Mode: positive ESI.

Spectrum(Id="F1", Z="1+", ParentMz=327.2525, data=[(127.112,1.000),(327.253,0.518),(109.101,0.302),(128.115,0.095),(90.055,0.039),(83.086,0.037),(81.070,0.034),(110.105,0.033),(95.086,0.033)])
Ion formula C19H35O4+; adduct and structure open. RT 5.6 min.
Assigned peaks: 109.101 C8H13+; 127.112 C8H15O+; 327.253 C19H35O4+ (precursor)

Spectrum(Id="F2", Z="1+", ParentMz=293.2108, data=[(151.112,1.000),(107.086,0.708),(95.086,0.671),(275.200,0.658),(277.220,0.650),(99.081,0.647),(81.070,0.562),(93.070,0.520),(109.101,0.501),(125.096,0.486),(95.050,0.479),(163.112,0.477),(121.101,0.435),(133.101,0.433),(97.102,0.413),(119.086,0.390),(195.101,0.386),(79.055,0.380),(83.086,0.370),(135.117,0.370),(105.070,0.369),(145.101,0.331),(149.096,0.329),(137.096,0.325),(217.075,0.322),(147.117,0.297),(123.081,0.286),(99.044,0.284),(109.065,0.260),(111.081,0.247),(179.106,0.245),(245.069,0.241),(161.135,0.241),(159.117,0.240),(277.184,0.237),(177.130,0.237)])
Not annotated. RT 4.7 min.

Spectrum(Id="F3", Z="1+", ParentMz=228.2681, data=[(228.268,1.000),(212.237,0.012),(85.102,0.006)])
Ion formula C15H34N+; adduct and structure open. RT 4.9 min.
Assigned peaks: 85.102 C6H13+; 212.237 C14H30N+ (CH4 lost); 228.268 C15H34N+ (precursor)

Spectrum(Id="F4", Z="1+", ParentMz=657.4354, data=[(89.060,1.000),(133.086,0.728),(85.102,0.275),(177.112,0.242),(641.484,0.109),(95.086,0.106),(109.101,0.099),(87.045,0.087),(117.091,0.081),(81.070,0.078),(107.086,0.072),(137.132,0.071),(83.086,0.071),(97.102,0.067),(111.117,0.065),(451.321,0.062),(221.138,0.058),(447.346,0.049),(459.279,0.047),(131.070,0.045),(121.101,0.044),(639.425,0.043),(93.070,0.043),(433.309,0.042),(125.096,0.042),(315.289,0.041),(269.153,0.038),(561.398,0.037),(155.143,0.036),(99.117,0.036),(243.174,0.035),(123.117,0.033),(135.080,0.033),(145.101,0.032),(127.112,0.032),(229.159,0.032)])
Level 4: C39H60O8 | [M+H]+. RT 5.5 min.
Assigned peaks: 81.070 C6H9+; 83.086 C6H11+; 85.102 C6H13+; 87.045 C4H7O2+; 93.070 C7H9+; 95.086 C7H11+; 97.102 C7H13+; 107.086 C8H11+; 109.101 C8H13+; 111.117 C8H15+; 117.091 C6H13O2+; 121.101 C9H13+; 125.096 C8H13O+; 131.070 C6H11O3+; 137.132 C10H17+; 315.289 C19H39O3+; 433.309 C30H41O2+; 447.346 C28H47O4+; 451.321 C30H43O3+; 639.425 C39H59O7+ (H2O lost)

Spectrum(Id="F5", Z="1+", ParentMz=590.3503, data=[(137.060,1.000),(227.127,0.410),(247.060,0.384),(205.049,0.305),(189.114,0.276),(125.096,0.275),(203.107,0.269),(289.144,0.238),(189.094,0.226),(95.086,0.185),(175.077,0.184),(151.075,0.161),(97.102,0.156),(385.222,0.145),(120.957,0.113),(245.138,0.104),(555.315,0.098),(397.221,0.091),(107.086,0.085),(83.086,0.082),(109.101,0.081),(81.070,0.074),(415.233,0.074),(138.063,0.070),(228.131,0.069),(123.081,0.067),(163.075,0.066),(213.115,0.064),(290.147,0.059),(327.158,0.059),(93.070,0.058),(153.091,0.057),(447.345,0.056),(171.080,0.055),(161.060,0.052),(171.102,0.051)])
Ion formula C29H52NO11+; adduct and structure open. RT 4.9 min.
Assigned peaks: 81.070 C6H9+; 83.086 C6H11+; 93.070 C7H9+; 95.086 C7H11+; 97.102 C7H13+; 107.086 C8H11+; 109.101 C8H13+; 123.081 C8H11O+; 125.096 C8H13O+; 137.060 C8H9O2+; 151.075 C9H11O2+; 153.091 C9H13O2+; 161.060 C10H9O2+; 163.075 C10H11O2+; 171.080 C12H11O+; 171.102 C9H15O3+; 189.114 C12H15NO+•; 203.107 C13H15O2+; 205.049 C11H9O4+; 227.127 C12H19O4+; 245.138 C12H21O5+; 247.060 C13H11O5+; 289.144 C17H21O4+; 385.222 C20H33O7+; 397.221 C21H33O7+; 415.233 C21H35O8+; 447.345 C28H47O4+; 555.315 C29H47O10+ (H2O + NH3 lost)

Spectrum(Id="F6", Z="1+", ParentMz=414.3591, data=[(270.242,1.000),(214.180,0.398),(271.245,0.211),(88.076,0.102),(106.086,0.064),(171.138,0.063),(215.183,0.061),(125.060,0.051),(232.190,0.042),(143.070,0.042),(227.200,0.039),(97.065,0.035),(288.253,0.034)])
Ion formula C24H48NO4+; adduct and structure open. Class: Fatty Acyls. RT 5.8 min.
Assigned peaks: 88.076 C4H10NO+; 106.086 C4H12NO2+; 125.060 C7H9O2+; 143.070 C7H11O3+; 171.138 C10H19O2+; 214.180 C12H24NO2+; 232.190 C12H26NO3+; 270.242 C16H32NO2+

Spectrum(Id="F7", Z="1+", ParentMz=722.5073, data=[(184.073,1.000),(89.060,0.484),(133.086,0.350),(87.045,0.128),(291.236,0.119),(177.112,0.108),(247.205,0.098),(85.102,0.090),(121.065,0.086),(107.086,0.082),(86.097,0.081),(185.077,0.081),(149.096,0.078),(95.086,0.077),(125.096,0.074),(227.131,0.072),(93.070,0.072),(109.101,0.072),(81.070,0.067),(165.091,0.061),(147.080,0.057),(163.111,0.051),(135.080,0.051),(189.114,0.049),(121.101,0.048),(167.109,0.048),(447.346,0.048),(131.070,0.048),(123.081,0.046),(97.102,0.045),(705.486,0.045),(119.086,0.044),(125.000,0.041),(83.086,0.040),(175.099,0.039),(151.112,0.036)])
Formula only (level 4): ion C41H73NO7P+; adduct uncertain. RT 5.4 min.
Assigned peaks: 81.070 C6H9+; 85.102 C6H13+; 86.097 C5H12N+; 87.045 C4H7O2+; 93.070 C7H9+; 95.086 C7H11+; 97.102 C7H13+; 107.086 C8H11+; 109.101 C8H13+; 119.086 C9H11+; 121.065 C8H9O+; 121.101 C9H13+; 123.081 C8H11O+; 125.000 C2H6O4P+; 125.096 C8H13O+; 131.070 C6H11O3+; 135.080 C9H11O+; 147.080 C10H11O+; 149.096 C10H13O+; 163.111 C11H15O+; 165.091 C10H13O2+; 184.073 C5H15NO4P+; 247.205 C17H27O+; 447.346 C28H47O4+; 705.486 C41H70O7P+ (NH3 lost)

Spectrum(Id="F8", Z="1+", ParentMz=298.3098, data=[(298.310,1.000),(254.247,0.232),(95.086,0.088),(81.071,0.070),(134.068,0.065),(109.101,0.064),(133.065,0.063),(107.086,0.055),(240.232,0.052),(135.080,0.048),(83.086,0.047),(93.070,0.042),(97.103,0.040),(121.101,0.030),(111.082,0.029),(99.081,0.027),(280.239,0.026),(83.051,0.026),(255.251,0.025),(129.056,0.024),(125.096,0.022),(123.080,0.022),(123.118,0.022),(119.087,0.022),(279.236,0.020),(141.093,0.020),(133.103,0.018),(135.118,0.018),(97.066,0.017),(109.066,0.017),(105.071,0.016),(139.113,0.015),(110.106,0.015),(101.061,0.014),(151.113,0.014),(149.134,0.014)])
Ion formula C19H40NO+; adduct and structure open. RT 4.9 min.
Assigned peaks: 83.086 C6H11+; 93.070 C7H9+; 95.086 C7H11+; 99.081 C6H11O+; 107.086 C8H11+; 109.101 C8H13+; 121.101 C9H13+; 125.096 C8H13O+; 240.232 C15H30NO+ (C4H10 lost); 254.247 C16H32NO+ (C3H8 lost); 298.310 C19H40NO+ (precursor)

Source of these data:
Listed for the study as a whole: Homo sapiens, environmental samples
MS platform: Orbitrap (Q-Exactive)
Preparation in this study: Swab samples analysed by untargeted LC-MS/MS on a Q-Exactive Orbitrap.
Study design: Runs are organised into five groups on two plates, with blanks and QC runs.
Material: swab
MassIVE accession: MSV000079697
